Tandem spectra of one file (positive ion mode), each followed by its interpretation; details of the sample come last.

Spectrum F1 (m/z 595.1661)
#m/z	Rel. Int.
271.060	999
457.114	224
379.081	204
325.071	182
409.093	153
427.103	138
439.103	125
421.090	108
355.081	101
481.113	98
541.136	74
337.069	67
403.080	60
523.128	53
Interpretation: The ion is C27H31O15+. Eluted at 212 s.
Assigned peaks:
  541.136 = C27H25O12+ (3 H2O lost)
  481.113 = C25H21O10+ (C2H10O5 lost)
  457.114 = C23H21O10+ (C4H10O5 lost)
  427.103 = C22H19O9+ (C5H12O6 lost)
  355.081 = C19H15O7+
  337.069 = C19H13O6+
  325.071 = C18H13O6+
  271.060 = C15H11O5+

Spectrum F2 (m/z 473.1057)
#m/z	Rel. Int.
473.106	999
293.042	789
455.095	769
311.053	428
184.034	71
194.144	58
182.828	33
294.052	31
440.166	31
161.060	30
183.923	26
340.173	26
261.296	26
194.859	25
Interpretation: Ion C21H22NaO11+, likely [M+Na]+ of C21H22O11; structure open. Eluted at 212 s.
Assigned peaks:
  473.106 = C21H22NaO11+ (precursor)
  455.095 = C21H20NaO10+ (H2O lost)
  311.053 = C15H12NaO6+ (C6H10O5 lost)
  293.042 = C15H10NaO5+ (C6H12O6 lost)

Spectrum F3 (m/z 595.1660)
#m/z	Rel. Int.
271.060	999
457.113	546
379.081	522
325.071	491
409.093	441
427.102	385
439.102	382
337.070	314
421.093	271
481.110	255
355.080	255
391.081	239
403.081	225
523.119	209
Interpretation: The ion is C27H31O15+. Eluted at 210 s.
Assigned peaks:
  457.113 = C23H21O10+ (C4H10O5 lost)
  427.102 = C22H19O9+ (C5H12O6 lost)
  355.080 = C19H15O7+
  337.070 = C19H13O6+
  325.071 = C18H13O6+
  271.060 = C15H11O5+

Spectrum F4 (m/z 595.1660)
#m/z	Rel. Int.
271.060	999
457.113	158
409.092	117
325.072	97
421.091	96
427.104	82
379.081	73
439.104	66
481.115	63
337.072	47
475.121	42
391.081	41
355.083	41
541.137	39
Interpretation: The ion is C27H31O15+. Eluted at 213 s.
Assigned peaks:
  481.115 = C25H21O10+ (C2H10O5 lost)
  457.113 = C23H21O10+ (C4H10O5 lost)
  427.104 = C22H19O9+ (C5H12O6 lost)
  355.083 = C19H15O7+
  337.072 = C19H13O6+
  325.072 = C18H13O6+
  271.060 = C15H11O5+

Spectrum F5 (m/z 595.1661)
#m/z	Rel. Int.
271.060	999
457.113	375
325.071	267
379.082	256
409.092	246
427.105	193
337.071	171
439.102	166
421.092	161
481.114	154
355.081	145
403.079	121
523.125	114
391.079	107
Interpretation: The ion is C27H31O15+. Eluted at 211 s.
Assigned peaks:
  523.125 = C27H23O11+ (H8O4 lost)
  481.114 = C25H21O10+ (C2H10O5 lost)
  457.113 = C23H21O10+ (C4H10O5 lost)
  427.105 = C22H19O9+ (C5H12O6 lost)
  355.081 = C19H15O7+
  337.071 = C19H13O6+
  325.071 = C18H13O6+
  271.060 = C15H11O5+

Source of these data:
Source: Lobelia cardinalis
Instrument: Orbitrap Fusion
Setting: botanical garden, adult live plants
Material: flower
Study: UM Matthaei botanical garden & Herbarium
Keywords: Plant peptides
